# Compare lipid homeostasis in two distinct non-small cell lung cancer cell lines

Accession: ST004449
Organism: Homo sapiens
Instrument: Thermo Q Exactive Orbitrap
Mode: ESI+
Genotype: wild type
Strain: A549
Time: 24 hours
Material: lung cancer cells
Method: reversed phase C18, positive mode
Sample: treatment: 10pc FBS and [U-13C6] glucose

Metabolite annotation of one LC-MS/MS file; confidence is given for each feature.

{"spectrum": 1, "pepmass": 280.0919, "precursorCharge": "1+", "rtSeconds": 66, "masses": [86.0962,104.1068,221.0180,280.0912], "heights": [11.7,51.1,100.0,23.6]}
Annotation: C8H20NO6P, seen as [M+Na]+; assigned to Glycero-3-phosphocholine, C[N+](C)(C)CCOP(=O)([O-])OCC(O)CO. Class: Glycerophospholipids. (p = 0.98).
Peaks:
  280.0912 C8H20NNaO6P+ (precursor)
  221.0180 C5H11NaO6P+ (loss of C3H9N)
  104.1068 C5H14NO+ choline
  86.0962 C5H12N+ (loss of C3H8NaO6P)
Chance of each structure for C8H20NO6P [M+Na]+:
  Glycero-3-phosphocholine, C[N+](C)(C)CCOP(=O)([O-])OCC(O)CO (0.98)
  other (0.02)

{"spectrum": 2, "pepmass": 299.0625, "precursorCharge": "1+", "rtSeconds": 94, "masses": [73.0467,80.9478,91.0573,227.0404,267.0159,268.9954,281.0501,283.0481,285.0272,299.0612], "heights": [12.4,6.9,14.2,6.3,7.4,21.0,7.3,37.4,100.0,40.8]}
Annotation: No confident match or formula.

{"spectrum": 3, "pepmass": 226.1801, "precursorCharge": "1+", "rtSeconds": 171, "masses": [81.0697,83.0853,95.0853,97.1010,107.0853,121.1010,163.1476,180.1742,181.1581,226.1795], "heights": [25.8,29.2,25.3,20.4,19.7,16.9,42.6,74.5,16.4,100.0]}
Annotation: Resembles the [M+H-H2O]+ spectrum of FA 13:1;O2 (m/z 227.1642); the precursor differs by +HN -O. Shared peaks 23, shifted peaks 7. That gives C13H24NO2+. Suggests O replaced by NH (such as acid to amide). The formula is firmer than the structure.
Peaks:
  226.1795 C13H24NO2+ (precursor)
  181.1581 C12H21O+ (loss of CH3NO)
  180.1742 C12H22N+ (loss of CH2O2)
  163.1476 C12H19+ (loss of CH5NO2)
  121.1010 C9H13+ (loss of C4H11NO2)
  107.0853 C8H11+ (loss of C5H13NO2)
  97.1010 C7H13+ (loss of C6H11NO2)
  95.0853 C7H11+ (loss of C6H13NO2)
  83.0853 C6H11+ (loss of C7H13NO2)
  81.0697 C6H9+ (loss of C7H15NO2)

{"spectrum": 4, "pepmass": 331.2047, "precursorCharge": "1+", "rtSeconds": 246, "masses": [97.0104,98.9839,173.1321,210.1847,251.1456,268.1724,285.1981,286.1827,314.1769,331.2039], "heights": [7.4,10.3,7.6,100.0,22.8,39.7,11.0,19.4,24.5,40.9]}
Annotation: Ion formula C16H31N2O3S+; adduct and structure open. Class: Carboxylic acids and derivatives. (p = 0.96).
Peaks:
  331.2039 C16H31N2O3S+ (precursor)
  314.1769 C16H28NO3S+ (loss of NH3)
  286.1827 C15H28NO2S+ (loss of CH3NO)
  285.1981 C15H29N2OS+ (loss of CH2O2)
  268.1724 C15H26NOS+ (loss of CH5NO2)
  251.1456 C15H23OS+ (loss of CH8N2O2)
  210.1847 C13H24NO+ (loss of C3H7NO2S)
  173.1321 C13H17+ (loss of C3H14N2O3S)
  97.0104 C5H5S+

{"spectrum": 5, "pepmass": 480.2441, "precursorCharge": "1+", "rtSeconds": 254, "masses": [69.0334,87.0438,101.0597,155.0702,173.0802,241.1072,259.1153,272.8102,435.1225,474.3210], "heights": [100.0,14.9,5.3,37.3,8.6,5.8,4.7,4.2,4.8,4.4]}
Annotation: Likely formula C21H34O11 ([M+NH4]+, ion C21H38NO11+). Class: Carboxylic acids and derivatives. (p = 0.98).
Peaks:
  241.1072 C12H17O5+
  173.0802 C8H13O4+
  155.0702 C8H11O3+
  101.0597 C5H9O2+
  87.0438 C4H7O2+
  69.0334 C4H5O+
Chance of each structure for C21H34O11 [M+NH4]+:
  COC(=O)CC(C)OC(=O)CC(C)OC(=O)CC(C)OC(=O)CC(C)OC(=O)CC(C)O (in silico) (0.20)
  other (0.80)

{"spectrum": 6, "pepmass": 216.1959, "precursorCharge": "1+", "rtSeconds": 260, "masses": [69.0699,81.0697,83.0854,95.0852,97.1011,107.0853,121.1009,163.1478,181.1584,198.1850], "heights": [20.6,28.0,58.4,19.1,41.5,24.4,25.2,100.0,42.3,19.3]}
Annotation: Ion formula C12H26NO2+; adduct and structure open. (p = 1.00).
Peaks:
  198.1850 C12H24NO+ (loss of H2O)
  181.1584 C12H21O+ (loss of H2O + NH3)
  163.1478 C12H19+ (loss of 2 H2O + NH3)
  121.1009 C9H13+ (loss of C3H13NO2)
  107.0853 C8H11+ (loss of C4H15NO2)
  97.1011 C7H13+ (loss of C5H13NO2)
  95.0852 C7H11+ (loss of C5H15NO2)
  83.0854 C6H11+ (loss of C6H15NO2)
  81.0697 C6H9+ (loss of C6H17NO2)
  69.0699 C5H9+ (loss of C7H17NO2)

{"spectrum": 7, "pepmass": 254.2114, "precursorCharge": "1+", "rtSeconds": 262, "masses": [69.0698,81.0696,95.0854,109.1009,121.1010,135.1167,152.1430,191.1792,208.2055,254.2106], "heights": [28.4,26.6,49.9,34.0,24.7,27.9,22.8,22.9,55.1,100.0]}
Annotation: Ion formula C15H28NO2+; adduct and structure open. (p = 0.99).
Peaks:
  254.2106 C15H28NO2+ (precursor)
  208.2055 C14H26N+ (loss of CH2O2)
  191.1792 C14H23+ (loss of CH5NO2)
  152.1430 C10H18N+ (loss of C5H10O2)
  135.1167 C10H15+ (loss of C5H13NO2)
  121.1010 C9H13+ (loss of C6H15NO2)
  109.1009 C8H13+ (loss of C7H15NO2)
  95.0854 C7H11+ (loss of C8H17NO2)
  81.0696 C6H9+ (loss of C9H19NO2)
  69.0698 C5H9+ (loss of C10H19NO2)

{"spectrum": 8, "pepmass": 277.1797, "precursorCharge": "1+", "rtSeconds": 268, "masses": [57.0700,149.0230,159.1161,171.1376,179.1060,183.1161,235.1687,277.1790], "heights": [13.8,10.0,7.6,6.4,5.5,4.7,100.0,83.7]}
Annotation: Ion formula C17H25O3+; adduct and structure open. (p = 0.99).
Peaks:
  277.1790 C17H25O3+ (precursor)
  235.1687 C15H23O2+ (loss of C2H2O)
  183.1161 C14H15+ (loss of C3H10O3)
  179.1060 C11H15O2+ (loss of C6H10O)
  171.1376 C10H19O2+ (loss of C7H6O)
  159.1161 C12H15+ (loss of C5H10O3)
  149.0230 C8H5O3+ (loss of C9H20)
  57.0700 C4H9+

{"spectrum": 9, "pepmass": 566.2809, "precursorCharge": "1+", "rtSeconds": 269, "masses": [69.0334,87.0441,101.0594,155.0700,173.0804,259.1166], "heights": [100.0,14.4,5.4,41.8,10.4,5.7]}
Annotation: Likely formula C25H40O13 ([M+NH4]+, ion C25H44NO13+). Class: Carboxylic acids and derivatives. (p = 0.99).
Peaks:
  259.1166 C12H19O6+
  173.0804 C8H13O4+
  155.0700 C8H11O3+
  101.0594 C5H9O2+
  87.0441 C4H7O2+
  69.0334 C4H5O+
Chance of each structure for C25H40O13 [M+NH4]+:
  COC(=O)CC(C)OC(=O)CC(C)OC(=O)CC(C)OC(=O)CC(C)OC(=O)CC(C)OC(=O)CC(C)O (in silico) (0.20)
  other (0.80)

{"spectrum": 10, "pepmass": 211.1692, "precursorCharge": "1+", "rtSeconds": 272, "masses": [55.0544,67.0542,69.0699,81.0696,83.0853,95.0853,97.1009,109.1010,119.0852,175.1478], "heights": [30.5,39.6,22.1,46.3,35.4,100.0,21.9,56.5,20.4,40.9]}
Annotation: Ion formula C13H23O2+; adduct and structure open. (p = 1.00).
Peaks:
  175.1478 C13H19+ (loss of 2 H2O)
  109.1010 C8H13+ (loss of C5H10O2)
  97.1009 C7H13+ (loss of C6H10O2)
  95.0853 C7H11+ (loss of C6H12O2)
  83.0853 C6H11+ (loss of C7H12O2)
  81.0696 C6H9+ (loss of C7H14O2)
  69.0699 C5H9+ (loss of C8H14O2)
  67.0542 C5H7+ (loss of C8H16O2)
  55.0544 C4H7+ (loss of C9H16O2)

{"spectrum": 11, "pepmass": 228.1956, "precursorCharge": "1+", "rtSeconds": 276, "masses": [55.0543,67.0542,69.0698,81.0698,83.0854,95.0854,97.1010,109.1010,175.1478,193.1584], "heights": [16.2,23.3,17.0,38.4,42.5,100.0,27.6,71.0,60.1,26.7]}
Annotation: Ion formula C13H26NO2+; adduct and structure open. Class: Fatty Acyls. (p = 1.00).
Peaks:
  193.1584 C13H21O+ (loss of H2O + NH3)
  175.1478 C13H19+ (loss of 2 H2O + NH3)
  109.1010 C8H13+ (loss of C5H13NO2)
  97.1010 C7H13+ (loss of C6H13NO2)
  95.0854 C7H11+ (loss of C6H15NO2)
  83.0854 C6H11+ (loss of C7H15NO2)
  81.0698 C6H9+ (loss of C7H17NO2)
  69.0698 C5H9+ (loss of C8H17NO2)
  67.0542 C5H7+ (loss of C8H19NO2)
  55.0543 C4H7+ (loss of C9H19NO2)

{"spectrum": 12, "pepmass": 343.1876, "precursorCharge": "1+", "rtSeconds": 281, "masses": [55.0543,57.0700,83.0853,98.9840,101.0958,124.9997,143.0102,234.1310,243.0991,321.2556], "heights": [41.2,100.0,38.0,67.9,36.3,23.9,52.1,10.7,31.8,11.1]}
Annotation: Likely formula C14H31O7P ([M+H]+, ion C14H32O7P+). Class: Organic phosphoric acids and derivatives. (p = 0.95).
Peaks:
  243.0991 C8H20O6P+ (loss of C6H12O)
  143.0102 C2H8O5P+
  124.9997 C2H6O4P+
  101.0958 C6H13O+
  98.9840 H4O4P+
  83.0853 C6H11+
  57.0700 C4H9+
  55.0543 C4H7+
Chance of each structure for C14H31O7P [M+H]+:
  bis(2-butoxyethyl) 2-hydroxyethyl phosphate, CCCCOCCOP(=O)(OCCO)OCCOCCCC (0.30)
  CCCCOCCOCCOP(=O)(O)OCCOCCCC (in silico) (0.11)
  other (0.59)

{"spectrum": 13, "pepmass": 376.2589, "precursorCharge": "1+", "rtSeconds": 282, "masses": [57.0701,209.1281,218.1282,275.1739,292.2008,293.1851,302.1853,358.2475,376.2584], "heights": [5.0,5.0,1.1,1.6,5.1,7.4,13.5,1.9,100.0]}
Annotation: Ion formula C21H34N3O3+; adduct and structure open. Class: Benzene and substituted derivatives. (p = 0.93).
Peaks:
  376.2584 C21H34N3O3+ (precursor)
  358.2475 C21H32N3O2+ (loss of H2O)
  302.1853 C17H24N3O2+ (loss of C4H10O)
  293.1851 C16H25N2O3+ (loss of C5H9N)
  292.2008 C16H26N3O2+ (loss of C5H8O)
  275.1739 C16H23N2O2+ (loss of C5H11NO)
  218.1282 C12H16N3O+ (loss of C9H18O2)
  209.1281 C11H17N2O2+ (loss of C10H17NO)
  57.0701 C4H9+

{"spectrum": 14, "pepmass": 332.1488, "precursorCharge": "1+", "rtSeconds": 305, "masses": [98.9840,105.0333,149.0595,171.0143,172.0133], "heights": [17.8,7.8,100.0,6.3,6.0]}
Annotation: C18H18O5, seen as [M+NH4]+; assigned to Diethylene glycol dibenzoate, O=C(OCCOCCOC(=O)c1ccccc1)c1ccccc1. (p = 0.91).
Peaks:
  149.0595 C9H9O2+ (loss of C9H13NO3)
  105.0333 C7H5O+ benzoyl
Chance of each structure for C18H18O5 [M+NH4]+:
  Diethylene glycol dibenzoate, O=C(OCCOCCOC(=O)c1ccccc1)c1ccccc1 (0.91)
  other (0.09)

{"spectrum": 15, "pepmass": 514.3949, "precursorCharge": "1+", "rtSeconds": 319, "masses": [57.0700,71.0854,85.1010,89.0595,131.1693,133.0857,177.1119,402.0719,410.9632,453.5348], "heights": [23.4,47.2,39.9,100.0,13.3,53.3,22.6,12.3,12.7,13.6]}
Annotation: Likely formula C25H52O9 ([M+NH4]+, ion C25H56NO9+). Class: Organooxygen compounds. (p = 0.92).
Peaks:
  177.1119 C8H17O4+
  133.0857 C6H13O3+
  89.0595 C4H9O2+
  85.1010 C6H13+
  71.0854 C5H11+
  57.0700 C4H9+
Chance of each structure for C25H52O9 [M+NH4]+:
  CCCCCCCCCOCCOCCOCCOCCOCCOCCOCCOCCO (0.46)
  CC(C)CCCCCCOCCOCCOCCOCCOCCOCCOCCOCCO (in silico) (0.03)
  other (0.51)

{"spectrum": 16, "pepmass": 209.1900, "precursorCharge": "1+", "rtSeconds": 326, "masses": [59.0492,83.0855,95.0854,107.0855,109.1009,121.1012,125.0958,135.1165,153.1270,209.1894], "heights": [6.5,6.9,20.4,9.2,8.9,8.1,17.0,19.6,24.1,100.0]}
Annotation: Ion formula C14H25O+; adduct and structure open. (p = 1.00).
Peaks:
  209.1894 C14H25O+ (precursor)
  153.1270 C10H17O+ (loss of C4H8)
  135.1165 C10H15+ (loss of C4H10O)
  125.0958 C8H13O+ (loss of C6H12)
  121.1012 C9H13+ (loss of C5H12O)
  109.1009 C8H13+ (loss of C6H12O)
  107.0855 C8H11+ (loss of C6H14O)
  95.0854 C7H11+ (loss of C7H14O)
  83.0855 C6H11+ (loss of C8H14O)
  59.0492 C3H7O+ (loss of C11H18)
Chance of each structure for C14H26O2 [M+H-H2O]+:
  2,4,7,9-Tetramethyl-5-decyne-4,7-diol, CC(C)CC(C)(O)C#CC(C)(O)CC(C)C (0.30)
  other (0.70)

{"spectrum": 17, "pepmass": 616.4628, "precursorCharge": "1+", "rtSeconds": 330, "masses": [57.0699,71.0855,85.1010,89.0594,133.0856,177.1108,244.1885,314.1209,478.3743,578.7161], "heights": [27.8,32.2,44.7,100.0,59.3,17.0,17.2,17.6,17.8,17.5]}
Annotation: Likely formula C30H62O11 ([M+NH4]+, ion C30H66NO11+). Class: Organooxygen compounds. (p = 0.94).
Peaks:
  177.1108 C8H17O4+
  133.0856 C6H13O3+
  89.0594 C4H9O2+
  85.1010 C6H13+
  71.0855 C5H11+
  57.0699 C4H9+
Chance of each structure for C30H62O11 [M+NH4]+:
  CCCCCCCCCCOCCOCCOCCOCCOCCOCCOCCOCCOCCOCCO (0.48)
  CC(C)CCCCCCCOCCOCCOCCOCCOCCOCCOCCOCCOCCOCCO (in silico) (0.03)
  other (0.49)

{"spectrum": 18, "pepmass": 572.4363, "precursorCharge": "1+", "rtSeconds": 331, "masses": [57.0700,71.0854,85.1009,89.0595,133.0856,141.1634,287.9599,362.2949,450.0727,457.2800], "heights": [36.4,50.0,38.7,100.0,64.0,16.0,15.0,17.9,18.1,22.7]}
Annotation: Likely formula C28H58O10 ([M+NH4]+, ion C28H62NO10+). (p = 0.94).
Peaks:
  141.1634 C10H21+
  133.0856 C6H13O3+
  89.0595 C4H9O2+
  85.1009 C6H13+
  71.0854 C5H11+
  57.0700 C4H9+
Chance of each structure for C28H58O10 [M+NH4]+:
  CCCCCCCCCCOCCOCCOCCOCCOCCOCCOCCOCCOCCO (0.53)
  CC(C)CCCCCCCOCCOCCOCCOCCOCCOCCOCCOCCOCCO (0.04)
  other (0.43)

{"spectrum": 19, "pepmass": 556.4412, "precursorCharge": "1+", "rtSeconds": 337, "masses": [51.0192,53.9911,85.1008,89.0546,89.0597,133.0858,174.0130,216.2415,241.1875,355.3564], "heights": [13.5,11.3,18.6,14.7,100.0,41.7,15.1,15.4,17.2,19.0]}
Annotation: Likely formula C28H58O9 ([M+NH4]+, ion C28H62NO9+). Class: Organooxygen compounds. (p = 0.91).
Peaks:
  133.0858 C6H13O3+
  89.0597 C4H9O2+
  85.1008 C6H13+
Chance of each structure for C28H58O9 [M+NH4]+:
  Octaethylene glycol monododecyl ether, CCCCCCCCCCCCOCCOCCOCCOCCOCCOCCOCCOCCO (0.47)
  CCCCCCOCCOCCOCCOCCOCCOCCOCCOCCOCCCCCC (0.13)
  CCCCCCCOCCOCCOCCOCCOCCOCCOCCOCCOCCCCC (0.03)
  other (0.37)

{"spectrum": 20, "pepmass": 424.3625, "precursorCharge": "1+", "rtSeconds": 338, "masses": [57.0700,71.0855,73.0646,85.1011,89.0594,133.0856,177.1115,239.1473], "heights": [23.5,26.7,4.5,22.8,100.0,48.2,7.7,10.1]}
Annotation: [M+NH4]+ of C22H46O6: Laureth-5, CCCCCCCCCCCCOCCOCCOCCOCCOCCO, or an isomer much like it. Class: Organooxygen compounds. (p = 0.93).
Peaks:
  85.1011 C6H13+
  73.0646 C4H9O+
  71.0855 C5H11+
  57.0700 C4H9+
Chance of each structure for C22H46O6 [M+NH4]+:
  Laureth-5, CCCCCCCCCCCCOCCOCCOCCOCCOCCO (0.34)
  CCCCCC(C)CCCCCOCCOCCOCCOCCOCCO (0.07)
  CCCCCCCCC(C)CCOCCOCCOCCOCCOCCO (0.06)
  CCCCCCC(C)CCCCOCCOCCOCCOCCOCCO (0.03)
  other (0.50)
